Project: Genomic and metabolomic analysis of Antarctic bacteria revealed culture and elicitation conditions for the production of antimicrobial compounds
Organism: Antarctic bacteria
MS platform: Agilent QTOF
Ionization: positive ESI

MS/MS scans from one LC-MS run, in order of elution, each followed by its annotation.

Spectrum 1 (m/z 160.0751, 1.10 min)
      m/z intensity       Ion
   50.015        14
   51.022       100   C4H3+
   52.029         4
   62.014        20
   63.023        98 C5H3+ (C5H7NO lost)
   64.017         7 C4H2N+ (C6H8O lost)
   64.030         3
   65.039        21 C5H5+ (C5H5NO lost)
   67.048         5
   74.012         4
   75.024         7
   77.037        19 C6H5+ (C4H5NO lost)
   78.034         6 C5H4N+ (C5H6O lost)
   88.027         6
   89.037        61 C7H5+ (C3H5NO lost)
   90.043         3
  113.039         4
  130.064         4 C9H8N+ (CH2O lost)
Call: Ion formula C10H10NO+; adduct and structure open.

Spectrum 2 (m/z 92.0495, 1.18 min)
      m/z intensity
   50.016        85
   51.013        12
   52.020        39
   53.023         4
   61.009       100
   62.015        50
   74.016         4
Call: Ion formula C6H6N+; adduct and structure open.

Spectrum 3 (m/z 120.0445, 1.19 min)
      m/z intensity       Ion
   50.016       100
   51.024        77 C4H3+ (C3H3NO lost)
   52.018        31
   52.029        43
   61.008        19
   62.017         8
   63.024        72 C5H3+ (C2H3NO lost)
   64.020        11
   68.013         5 C3H2NO+ (C4H4 lost)
   73.007        11
   75.013        16
   75.023        11
   76.020        10
Call: Ion formula C7H6NO+; adduct and structure open.
